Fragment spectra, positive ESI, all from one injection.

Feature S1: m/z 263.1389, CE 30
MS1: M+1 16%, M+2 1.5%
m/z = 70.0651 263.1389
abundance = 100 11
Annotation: The ion is C14H19N2O3+. Confidence 0.95. Retention time: 3.3 min.
Peaks:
70.0651: C4H8N+
263.1389: C14H19N2O3+ precursor
Structure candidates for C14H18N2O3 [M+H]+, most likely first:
Prolylyphenylalanine, O=C(O)C(Cc1ccccc1)NC(=O)C1CCCN1, p=0.38
none of these, p=0.62

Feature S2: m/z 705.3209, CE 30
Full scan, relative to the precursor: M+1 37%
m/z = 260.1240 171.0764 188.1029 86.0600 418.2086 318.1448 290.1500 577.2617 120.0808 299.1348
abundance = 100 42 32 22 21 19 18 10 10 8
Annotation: Likely formula C31H44N8O11 ([M+H]+, ion C31H45N8O11+). Confidence 0.91. Retention time: 3.3 min.
Peaks:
86.0600: C4H8NO+
120.0808: C8H10N+
171.0764: C7H11N2O3+
188.1029: C7H14N3O3+
260.1240: C10H18N3O5+
290.1500: C15H20N3O3+
299.1348: C12H19N4O5+
318.1448: C16H20N3O4+
418.2086: C20H28N5O5+
577.2617: C26H37N6O9+

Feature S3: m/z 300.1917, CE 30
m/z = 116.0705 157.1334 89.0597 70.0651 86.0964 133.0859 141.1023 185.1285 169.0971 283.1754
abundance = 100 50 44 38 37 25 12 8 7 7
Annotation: Likely formula C14H25N3O4 ([M+H]+, ion C14H26N3O4+). Class: Carboxylic acids and derivatives. Confidence 0.97. Retention time: 3.3 min.
Peaks:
70.0651: C4H8N+
86.0964: C5H12N+
116.0705: C5H10NO2+
141.1023: C7H13N2O+
157.1334: C8H17N2O+
169.0971: C8H13N2O2+
185.1285: C9H17N2O2+
Structure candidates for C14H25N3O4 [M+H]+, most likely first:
Ala-Ile-Pro, CCC(C)C(NC(=O)C(C)N)C(=O)N1CCCC1C(=O)O, p=0.50
Ala-Leu-Pro, CC(C)CC(NC(=O)C(C)N)C(=O)N1CCCC1C(=O)O, p=0.04
Leu-Ala-Pro, CC(C)CC(N)C(=O)NC(C)C(=O)N1CCCC1C(=O)O, p=0.03
none of these, p=0.43

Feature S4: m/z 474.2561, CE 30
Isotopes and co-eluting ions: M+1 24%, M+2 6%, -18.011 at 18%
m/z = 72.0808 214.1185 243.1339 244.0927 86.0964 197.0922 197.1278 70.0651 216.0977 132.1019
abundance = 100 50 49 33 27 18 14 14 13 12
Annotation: Likely formula C20H35N5O8 ([M+H]+, ion C20H36N5O8+). Confidence 0.98. Retention time: 3.3 min.
Peaks:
70.0651: C4H8N+
72.0808: C4H10N+
86.0964: C5H12N+
132.1019: C6H14NO2+
197.0922: C9H13N2O3+
197.1278: C10H17N2O2+
214.1185: C9H16N3O3+
216.0977: C8H14N3O4+
243.1339: C11H19N2O4+
244.0927: C9H14N3O5+
Structure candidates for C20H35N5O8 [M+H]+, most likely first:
CC(C)CC(NC(=O)C(CCC(=O)O)NC(=O)C(CC(N)=O)NC(=O)C(N)C(C)C)C(=O)O (in silico), p=0.10
CCC(C)C(NC(=O)C(CCC(=O)O)NC(=O)C(CC(N)=O)NC(=O)C(N)C(C)C)C(=O)O (in silico), p=0.05
none of these, p=0.85

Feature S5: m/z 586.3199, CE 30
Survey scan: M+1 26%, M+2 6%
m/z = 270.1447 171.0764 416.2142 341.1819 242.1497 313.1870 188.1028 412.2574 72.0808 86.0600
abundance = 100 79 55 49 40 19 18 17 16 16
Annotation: Likely formula C25H43N7O9 ([M+H]+, ion C25H44N7O9+). Confidence 0.96. Retention time: 3.3 min.
Peaks:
72.0808: C4H10N+
86.0600: C4H8NO+
171.0764: C7H11N2O3+
188.1028: C7H14N3O3+
242.1497: C11H20N3O3+
270.1447: C12H20N3O4+
313.1870: C14H25N4O4+
341.1819: C15H25N4O5+
416.2142: C17H30N5O7+

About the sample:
Source: Lacticaseibacillus casei
Mass spectrometer: Thermo Orbitrap Exploris 120
Medium: MRS
Treatment: hydrogen peroxide oxidative stress
Dose: 1.5 mM
Material: bacterial cells
Method: positive ion mode, reversed phase
Time: 2 hours
Genotype: evolved strain
Data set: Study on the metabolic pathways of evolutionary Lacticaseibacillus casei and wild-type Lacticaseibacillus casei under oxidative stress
